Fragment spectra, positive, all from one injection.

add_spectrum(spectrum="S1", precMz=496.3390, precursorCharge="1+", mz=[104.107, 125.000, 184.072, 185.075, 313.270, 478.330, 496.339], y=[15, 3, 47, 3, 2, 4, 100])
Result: [M+H]+ of LPC 16:0, C24H50NO7P (rule-based lipid annotation). Branching and the place of the chain on the backbone are not determined. It comes off at 457 s.
Peak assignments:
104.107 = C5H14NO+
125.000 = C2H6O4P+
184.072 = C5H15NO4P+
313.270 = C19H37O3+ loss of C5H14NO4P
478.330 = C24H49NO6P+ loss of H2O
496.339 = C24H51NO7P+ (precursor)

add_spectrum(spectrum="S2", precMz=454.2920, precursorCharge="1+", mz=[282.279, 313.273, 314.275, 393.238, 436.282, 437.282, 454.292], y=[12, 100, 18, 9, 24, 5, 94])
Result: lysophosphatidylethanolamine; LPE 16:0; C21H44NO7P; [M+H]+. The spectrum gives chain length, not branching or attachment site. It comes off at 451 s.
Peak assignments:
282.279 = C18H36NO+ loss of C3H9O6P
313.273 = C19H37O3+ loss of C2H8NO4P
393.238 = C19H38O6P+ loss of C2H7NO
436.282 = C21H43NO6P+ loss of H2O
454.292 = C21H45NO7P+ (precursor)

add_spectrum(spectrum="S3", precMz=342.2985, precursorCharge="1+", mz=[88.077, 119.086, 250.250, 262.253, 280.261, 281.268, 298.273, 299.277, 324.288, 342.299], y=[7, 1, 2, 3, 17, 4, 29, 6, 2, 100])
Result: Likely formula C20H39NO3 ([M+H]+, ion C20H40NO3+). (p = 0.85). It comes off at 424 s.
Candidates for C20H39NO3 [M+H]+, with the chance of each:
4-(2-aminoethyl)-2-(1-hydroxyethyl)hexadec-9-enoic acid, CCCCCCC=CCCCCC(CCN)CC(C(=O)O)C(C)O 0.07
CCCCCCC=CCCCC(CCC(C(=O)O)C(C)O)CNC 0.05
other 0.88
Peak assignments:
119.086 = C9H11+
250.250 = C17H32N+ loss of C3H8O3
262.253 = C18H32N+ loss of C2H8O3
280.261 = C18H34NO+ loss of C2H6O2
298.273 = C18H36NO2+ loss of C2H4O
324.288 = C20H38NO2+ loss of H2O
342.299 = C20H40NO3+ (precursor)

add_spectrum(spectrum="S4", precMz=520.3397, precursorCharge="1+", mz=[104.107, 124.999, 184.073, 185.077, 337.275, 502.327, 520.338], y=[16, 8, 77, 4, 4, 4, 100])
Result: lysophosphatidylcholine; LPC 18:2; C26H50NO7P; [M+H]+. It comes off at 438 s.
Peak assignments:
104.107 = C5H14NO+
124.999 = C2H6O4P+
184.073 = C5H15NO4P+
502.327 = C26H49NO6P+ loss of H2O
520.338 = C26H51NO7P+ (precursor)

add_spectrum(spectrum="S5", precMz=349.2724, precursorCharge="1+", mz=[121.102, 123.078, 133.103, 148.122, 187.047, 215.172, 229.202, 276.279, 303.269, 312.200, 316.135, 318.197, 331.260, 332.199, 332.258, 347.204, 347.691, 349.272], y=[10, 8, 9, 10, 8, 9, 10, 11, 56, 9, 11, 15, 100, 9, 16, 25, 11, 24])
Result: Ion formula C22H37O3+; adduct and structure open. (p = 0.97). It comes off at 440 s.
Peak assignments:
121.102 = C9H13+
303.269 = C21H35O+ loss of CH2O2
331.260 = C22H35O2+ loss of H2O
349.272 = C22H37O3+ (precursor)

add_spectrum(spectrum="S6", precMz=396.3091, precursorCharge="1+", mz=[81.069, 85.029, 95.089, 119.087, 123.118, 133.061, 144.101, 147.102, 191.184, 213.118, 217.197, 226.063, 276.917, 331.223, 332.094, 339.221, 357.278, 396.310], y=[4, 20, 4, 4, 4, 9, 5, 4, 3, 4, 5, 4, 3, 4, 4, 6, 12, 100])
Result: [M+H]+ of CAR 16:2, C23H41NO4 (rule-based lipid annotation). Double-bond position and branching are not determined. It comes off at 417 s.
Peak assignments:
81.069 = C6H9+
85.029 = C4H5O2+
123.118 = C9H15+
144.101 = C7H14NO2+
147.102 = C7H15O3+
396.310 = C23H42NO4+ (precursor)

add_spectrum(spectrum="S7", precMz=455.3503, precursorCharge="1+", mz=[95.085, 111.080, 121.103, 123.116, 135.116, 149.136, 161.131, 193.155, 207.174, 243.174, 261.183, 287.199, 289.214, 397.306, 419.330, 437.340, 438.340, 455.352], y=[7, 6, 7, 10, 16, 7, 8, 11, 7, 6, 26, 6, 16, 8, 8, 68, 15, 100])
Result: Ion formula C30H47O3+; adduct and structure open. Class: Prenol lipids. (p = 1.00). It comes off at 430 s.
Peak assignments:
95.085 = C7H11+
111.080 = C7H11O+
123.116 = C9H15+
135.116 = C10H15+
161.131 = C12H17+
207.174 = C14H23O+
243.174 = C17H23O+
261.183 = C17H25O2+ loss of C13H22O
287.199 = C19H27O2+ loss of C11H20O
289.214 = C19H29O2+ loss of C11H18O
397.306 = C27H41O2+ loss of C3H6O
419.330 = C30H43O+ loss of 2 H2O
437.340 = C30H45O2+ loss of H2O
455.352 = C30H47O3+ (precursor)

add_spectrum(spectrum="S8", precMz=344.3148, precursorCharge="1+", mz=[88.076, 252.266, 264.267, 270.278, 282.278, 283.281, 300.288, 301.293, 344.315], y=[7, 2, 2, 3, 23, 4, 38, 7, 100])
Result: Likely formula C20H41NO3 ([M+H]+, ion C20H42NO3+). (p = 0.74). It comes off at 446 s.
Candidates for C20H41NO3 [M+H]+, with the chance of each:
4-(hydroxymethyl)-2-methyl-6-tetradecyl-1,3-oxazinan-5-ol, CCCCCCCCCCCCCCC1OC(C)NC(CO)C1O 0.10
other 0.90
Peak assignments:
88.076 = C4H10NO+
252.266 = C17H34N+ loss of C3H8O3
264.267 = C18H34N+ loss of C2H8O3
270.278 = C17H36NO+ loss of C3H6O2
282.278 = C18H36NO+ loss of C2H6O2
300.288 = C18H38NO2+ loss of C2H4O
344.315 = C20H42NO3+ (precursor)

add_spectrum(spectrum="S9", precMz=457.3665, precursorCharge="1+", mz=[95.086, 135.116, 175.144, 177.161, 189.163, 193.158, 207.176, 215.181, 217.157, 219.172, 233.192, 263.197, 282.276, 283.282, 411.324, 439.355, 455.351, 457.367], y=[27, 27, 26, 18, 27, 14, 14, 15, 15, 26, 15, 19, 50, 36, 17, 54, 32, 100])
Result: Ion formula C30H49O3+; adduct and structure open. (p = 0.99). It comes off at 437 s.
Peak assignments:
95.086 = C7H11+
135.116 = C10H15+
189.163 = C14H21+
193.158 = C13H21O+
217.157 = C15H21O+
219.172 = C15H23O+
263.197 = C17H27O2+ loss of C13H22O
411.324 = C28H43O2+ loss of C2H6O
439.355 = C30H47O2+ loss of H2O
457.367 = C30H49O3+ (precursor)

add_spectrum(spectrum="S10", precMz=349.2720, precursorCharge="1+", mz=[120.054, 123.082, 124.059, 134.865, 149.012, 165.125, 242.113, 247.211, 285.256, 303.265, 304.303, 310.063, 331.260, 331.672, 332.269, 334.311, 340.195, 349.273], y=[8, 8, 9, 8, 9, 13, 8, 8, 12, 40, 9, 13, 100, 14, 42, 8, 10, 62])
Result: Ion formula C22H37O3+; adduct and structure open. (p = 0.98). It comes off at 428 s.
Peak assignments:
285.256 = C21H33+ loss of CH2O2 + H2O
303.265 = C21H35O+ loss of CH2O2
331.260 = C22H35O2+ loss of H2O
349.273 = C22H37O3+ (precursor)

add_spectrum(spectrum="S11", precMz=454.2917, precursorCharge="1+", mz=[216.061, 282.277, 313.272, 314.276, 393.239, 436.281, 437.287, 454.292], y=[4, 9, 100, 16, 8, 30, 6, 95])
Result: [M+H]+ of LPE 16:0, C21H44NO7P (rule-based lipid annotation). Branching and the place of the chain on the backbone are not determined. It comes off at 452 s.
Peak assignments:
216.061 = C5H15NO6P+
282.277 = C18H36NO+ loss of C3H9O6P
313.272 = C19H37O3+ loss of C2H8NO4P
393.239 = C19H38O6P+ loss of C2H7NO
436.281 = C21H43NO6P+ loss of H2O
454.292 = C21H45NO7P+ (precursor)

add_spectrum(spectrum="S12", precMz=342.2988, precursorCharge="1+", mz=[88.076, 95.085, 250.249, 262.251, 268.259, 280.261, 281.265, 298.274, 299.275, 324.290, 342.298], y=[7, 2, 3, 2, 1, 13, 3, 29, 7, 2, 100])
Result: Likely formula C20H39NO3 ([M+H]+, ion C20H40NO3+). (p = 0.85). It comes off at 425 s.
Candidates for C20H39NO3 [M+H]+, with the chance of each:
4-(2-aminoethyl)-2-(1-hydroxyethyl)hexadec-9-enoic acid, CCCCCCC=CCCCCC(CCN)CC(C(=O)O)C(C)O 0.07
CCCCCCC=CCCCC(CCC(C(=O)O)C(C)O)CNC 0.05
other 0.88
Peak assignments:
88.076 = C4H10NO+
95.085 = C7H11+
250.249 = C17H32N+ loss of C3H8O3
262.251 = C18H32N+ loss of C2H8O3
280.261 = C18H34NO+ loss of C2H6O2
298.274 = C18H36NO2+ loss of C2H4O
324.290 = C20H38NO2+ loss of H2O
342.298 = C20H40NO3+ (precursor)

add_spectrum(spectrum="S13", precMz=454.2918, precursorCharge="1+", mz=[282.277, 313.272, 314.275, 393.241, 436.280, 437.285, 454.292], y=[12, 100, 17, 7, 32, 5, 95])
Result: Level 3: LPE 16:0 | C21H44NO7P | [M+H]+. The spectrum gives chain length, not branching or attachment site. It comes off at 455 s.
Peak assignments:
282.277 = C18H36NO+ loss of C3H9O6P
313.272 = C19H37O3+ loss of C2H8NO4P
393.241 = C19H38O6P+ loss of C2H7NO
436.280 = C21H43NO6P+ loss of H2O
454.292 = C21H45NO7P+ (precursor)

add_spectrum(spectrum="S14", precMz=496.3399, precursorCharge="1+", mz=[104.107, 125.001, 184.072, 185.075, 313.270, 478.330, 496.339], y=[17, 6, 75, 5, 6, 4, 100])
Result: Level 3: LPC 16:0 | C24H50NO7P | [M+H]+. It comes off at 455 s.
Peak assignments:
104.107 = C5H14NO+
125.001 = C2H6O4P+
184.072 = C5H15NO4P+
313.270 = C19H37O3+ loss of C5H14NO4P
478.330 = C24H49NO6P+ loss of H2O
496.339 = C24H51NO7P+ (precursor)

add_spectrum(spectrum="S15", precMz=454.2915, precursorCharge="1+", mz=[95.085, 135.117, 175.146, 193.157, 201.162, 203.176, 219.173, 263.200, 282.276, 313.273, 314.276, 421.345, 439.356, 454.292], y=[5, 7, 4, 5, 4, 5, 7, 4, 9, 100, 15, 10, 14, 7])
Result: [M+H]+ of LPE 16:0, C21H44NO7P (rule-based lipid annotation). Branching and the place of the chain on the backbone are not determined. It comes off at 443 s.
Peak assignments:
95.085 = C7H11+
135.117 = C10H15+
193.157 = C13H21O+
201.162 = C15H21+
219.173 = C15H23O+
282.276 = C18H36NO+ loss of C3H9O6P
313.273 = C19H37O3+ loss of C2H8NO4P
454.292 = C21H45NO7P+ (precursor)

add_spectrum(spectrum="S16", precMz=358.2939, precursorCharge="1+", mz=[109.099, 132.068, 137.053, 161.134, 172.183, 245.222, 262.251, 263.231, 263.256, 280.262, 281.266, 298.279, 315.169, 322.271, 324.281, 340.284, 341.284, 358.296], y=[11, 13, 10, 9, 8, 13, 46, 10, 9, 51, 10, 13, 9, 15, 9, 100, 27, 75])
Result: Ion formula C20H40NO4+; adduct and structure open. (p = 0.95). It comes off at 442 s.
Peak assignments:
262.251 = C18H32N+ loss of C2H8O4
280.262 = C18H34NO+ loss of C2H6O3
322.271 = C20H36NO2+ loss of 2 H2O
340.284 = C20H38NO3+ loss of H2O
358.296 = C20H40NO4+ (precursor)

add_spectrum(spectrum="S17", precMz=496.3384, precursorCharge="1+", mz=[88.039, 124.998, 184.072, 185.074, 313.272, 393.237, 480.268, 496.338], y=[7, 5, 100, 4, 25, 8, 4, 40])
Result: Ion formula C24H51NO7P+; adduct and structure open. Class: Glycerophospholipids. (p = 1.00). It comes off at 448 s.
Peak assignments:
88.039 = C3H6NO2+
124.998 = C2H6O4P+
184.072 = C5H15NO4P+
313.272 = C19H37O3+ loss of C5H14NO4P
393.237 = C19H38O6P+ loss of C5H13NO
496.338 = C24H51NO7P+ (precursor)

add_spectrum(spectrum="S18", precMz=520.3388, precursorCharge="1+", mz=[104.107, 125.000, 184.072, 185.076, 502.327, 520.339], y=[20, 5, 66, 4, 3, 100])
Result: Fragments are those of a lysophosphatidylcholine. Mass fits LPC 18:2, C26H50NO7P, as [M+H]+. Double-bond position and branching are not determined. It comes off at 439 s.
Peak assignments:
104.107 = C5H14NO+
125.000 = C2H6O4P+
184.072 = C5H15NO4P+
502.327 = C26H49NO6P+ loss of H2O
520.339 = C26H51NO7P+ (precursor)

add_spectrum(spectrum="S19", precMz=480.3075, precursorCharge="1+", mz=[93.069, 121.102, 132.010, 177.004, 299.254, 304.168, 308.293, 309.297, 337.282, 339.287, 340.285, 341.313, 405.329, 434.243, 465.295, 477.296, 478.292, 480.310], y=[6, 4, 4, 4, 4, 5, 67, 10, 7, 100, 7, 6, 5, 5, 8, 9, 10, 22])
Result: Lipid: LPE 18:1 (C23H46NO7P, [M+H]+). It comes off at 459 s.
Peak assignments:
93.069 = C7H9+
121.102 = C9H13+
304.168 = C14H27NO4P+ loss of C9H20O3
308.293 = C20H38NO+ loss of C3H9O6P
337.282 = C18H42O3P+ loss of C5H5NO4
339.287 = C21H39O3+ loss of C2H8NO4P
340.285 = C20H38NO3+ loss of C3H9O4P
480.310 = C23H47NO7P+ (precursor)

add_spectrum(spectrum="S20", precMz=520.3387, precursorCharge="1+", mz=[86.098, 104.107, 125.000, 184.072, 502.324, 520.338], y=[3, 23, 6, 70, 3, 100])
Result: LPC 18:2, C26H50NO7P, [M+H]+; lysophosphatidylcholine by its class-specific fragments. Double-bond position and branching are not determined. It comes off at 441 s.
Peak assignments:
86.098 = C5H12N+
104.107 = C5H14NO+
125.000 = C2H6O4P+
184.072 = C5H15NO4P+
502.324 = C26H49NO6P+ loss of H2O
520.338 = C26H51NO7P+ (precursor)

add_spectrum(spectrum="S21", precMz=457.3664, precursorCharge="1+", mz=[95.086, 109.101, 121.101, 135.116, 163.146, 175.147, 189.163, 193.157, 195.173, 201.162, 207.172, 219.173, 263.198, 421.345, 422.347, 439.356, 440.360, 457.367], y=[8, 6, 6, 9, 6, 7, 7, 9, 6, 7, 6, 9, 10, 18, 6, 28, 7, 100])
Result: Ion formula C30H49O3+; adduct and structure open. (p = 1.00). It comes off at 442 s.
Peak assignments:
95.086 = C7H11+
109.101 = C8H13+
121.101 = C9H13+
135.116 = C10H15+
175.147 = C13H19+
189.163 = C14H21+
193.157 = C13H21O+
195.173 = C13H23O+
201.162 = C15H21+
207.172 = C14H23O+
219.173 = C15H23O+
263.198 = C17H27O2+ loss of C13H22O
421.345 = C30H45O+ loss of 2 H2O
439.356 = C30H47O2+ loss of H2O
457.367 = C30H49O3+ (precursor)

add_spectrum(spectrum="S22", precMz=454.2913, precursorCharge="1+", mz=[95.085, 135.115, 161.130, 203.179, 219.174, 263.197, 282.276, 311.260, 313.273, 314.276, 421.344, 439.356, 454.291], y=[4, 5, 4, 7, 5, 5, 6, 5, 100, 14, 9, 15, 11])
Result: LPE 16:0, C21H44NO7P, [M+H]+; lysophosphatidylethanolamine by its class-specific fragments. It comes off at 444 s.
Peak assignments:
95.085 = C7H11+
135.115 = C10H15+
161.130 = C12H17+
203.179 = C15H23+
219.174 = C15H23O+
282.276 = C18H36NO+ loss of C3H9O6P
311.260 = C19H35O3+ loss of C2H10NO4P
313.273 = C19H37O3+ loss of C2H8NO4P
454.291 = C21H45NO7P+ (precursor)

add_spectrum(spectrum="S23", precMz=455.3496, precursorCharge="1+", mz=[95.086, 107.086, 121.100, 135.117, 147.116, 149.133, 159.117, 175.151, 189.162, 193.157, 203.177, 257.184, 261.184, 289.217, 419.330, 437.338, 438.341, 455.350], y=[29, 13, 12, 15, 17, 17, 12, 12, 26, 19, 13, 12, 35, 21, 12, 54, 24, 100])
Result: Ion formula C30H47O3+; adduct and structure open. (p = 0.99). It comes off at 427 s.
Peak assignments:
95.086 = C7H11+
107.086 = C8H11+
121.100 = C9H13+
135.117 = C10H15+
147.116 = C11H15+
149.133 = C11H17+
159.117 = C12H15+
189.162 = C14H21+
193.157 = C13H21O+
203.177 = C15H23+
261.184 = C17H25O2+ loss of C13H22O
289.217 = C19H29O2+ loss of C11H18O
419.330 = C30H43O+ loss of 2 H2O
437.338 = C30H45O2+ loss of H2O
455.350 = C30H47O3+ (precursor)

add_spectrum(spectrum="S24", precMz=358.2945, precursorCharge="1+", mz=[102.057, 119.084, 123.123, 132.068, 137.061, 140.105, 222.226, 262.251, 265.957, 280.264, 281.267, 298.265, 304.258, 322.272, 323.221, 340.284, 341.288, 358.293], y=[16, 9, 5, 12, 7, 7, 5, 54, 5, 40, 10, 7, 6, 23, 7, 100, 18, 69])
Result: Ion formula C20H40NO4+; adduct and structure open. (p = 1.00). It comes off at 443 s.
Peak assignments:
119.084 = C9H11+
140.105 = C8H14NO+
262.251 = C18H32N+ loss of C2H8O4
280.264 = C18H34NO+ loss of C2H6O3
322.272 = C20H36NO2+ loss of 2 H2O
340.284 = C20H38NO3+ loss of H2O
358.293 = C20H40NO4+ (precursor)

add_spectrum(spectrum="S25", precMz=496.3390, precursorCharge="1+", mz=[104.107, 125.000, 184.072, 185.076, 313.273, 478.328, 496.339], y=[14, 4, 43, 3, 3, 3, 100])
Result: Level 3: LPC 16:0 | C24H50NO7P | [M+H]+. It comes off at 456 s.
Peak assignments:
104.107 = C5H14NO+
125.000 = C2H6O4P+
184.072 = C5H15NO4P+
313.273 = C19H37O3+ loss of C5H14NO4P
478.328 = C24H49NO6P+ loss of H2O
496.339 = C24H51NO7P+ (precursor)

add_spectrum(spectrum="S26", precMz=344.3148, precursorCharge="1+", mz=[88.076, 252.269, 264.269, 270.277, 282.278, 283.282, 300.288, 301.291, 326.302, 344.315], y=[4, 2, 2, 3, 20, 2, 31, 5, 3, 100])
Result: Likely formula C20H41NO3 ([M+H]+, ion C20H42NO3+). (p = 0.74). It comes off at 445 s.
Candidates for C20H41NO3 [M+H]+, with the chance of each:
4-(hydroxymethyl)-2-methyl-6-tetradecyl-1,3-oxazinan-5-ol, CCCCCCCCCCCCCCC1OC(C)NC(CO)C1O 0.10
other 0.90
Peak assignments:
88.076 = C4H10NO+
252.269 = C17H34N+ loss of C3H8O3
264.269 = C18H34N+ loss of C2H8O3
270.277 = C17H36NO+ loss of C3H6O2
282.278 = C18H36NO+ loss of C2H6O2
300.288 = C18H38NO2+ loss of C2H4O
326.302 = C20H40NO2+ loss of H2O
344.315 = C20H42NO3+ (precursor)

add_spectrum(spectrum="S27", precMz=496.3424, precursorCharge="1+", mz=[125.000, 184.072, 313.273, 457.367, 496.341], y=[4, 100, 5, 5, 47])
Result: Tentative composition C24H51NO7P+. Class: Glycerophospholipids. (p = 0.87). It comes off at 445 s.
Peak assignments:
125.000 = C2H6O4P+
184.072 = C5H15NO4P+
313.273 = C19H37O3+ loss of C5H14NO4P
496.341 = C24H51NO7P+ (precursor)

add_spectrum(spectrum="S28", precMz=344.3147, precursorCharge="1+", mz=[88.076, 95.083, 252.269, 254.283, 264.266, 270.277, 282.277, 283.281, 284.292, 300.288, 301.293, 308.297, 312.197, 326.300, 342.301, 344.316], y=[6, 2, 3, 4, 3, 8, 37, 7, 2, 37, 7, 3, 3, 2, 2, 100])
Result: Likely formula C20H41NO3 ([M+H]+, ion C20H42NO3+). (p = 0.72). It comes off at 444 s.
Candidates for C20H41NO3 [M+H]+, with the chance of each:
4-(hydroxymethyl)-2-methyl-6-tetradecyl-1,3-oxazinan-5-ol, CCCCCCCCCCCCCCC1OC(C)NC(CO)C1O 0.10
other 0.90
Peak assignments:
88.076 = C4H10NO+
252.269 = C17H34N+ loss of C3H8O3
254.283 = C17H36N+ loss of C3H6O3
264.266 = C18H34N+ loss of C2H8O3
270.277 = C17H36NO+ loss of C3H6O2
282.277 = C18H36NO+ loss of C2H6O2
284.292 = C18H38NO+ loss of C2H4O2
300.288 = C18H38NO2+ loss of C2H4O
344.316 = C20H42NO3+ (precursor)

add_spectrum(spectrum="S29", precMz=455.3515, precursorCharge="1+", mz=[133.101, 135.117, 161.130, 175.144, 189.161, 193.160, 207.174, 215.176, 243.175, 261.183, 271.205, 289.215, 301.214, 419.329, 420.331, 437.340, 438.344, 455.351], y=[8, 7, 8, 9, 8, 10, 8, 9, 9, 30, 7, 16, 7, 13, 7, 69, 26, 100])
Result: Ion formula C30H47O3+; adduct and structure open. (p = 0.98). It comes off at 428 s.
Peak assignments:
133.101 = C10H13+
135.117 = C10H15+
161.130 = C12H17+
193.160 = C13H21O+
207.174 = C14H23O+
243.175 = C17H23O+
261.183 = C17H25O2+ loss of C13H22O
271.205 = C19H27O+ loss of C11H20O2
289.215 = C19H29O2+ loss of C11H18O
301.214 = C20H29O2+ loss of C10H18O
419.329 = C30H43O+ loss of 2 H2O
437.340 = C30H45O2+ loss of H2O
455.351 = C30H47O3+ (precursor)

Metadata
Source: Mus musculus
Instrument: maXis
Preparation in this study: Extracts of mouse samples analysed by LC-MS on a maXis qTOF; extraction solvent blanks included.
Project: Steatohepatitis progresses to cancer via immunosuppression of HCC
Tags: HCC, NAFLD, NASH
MassIVE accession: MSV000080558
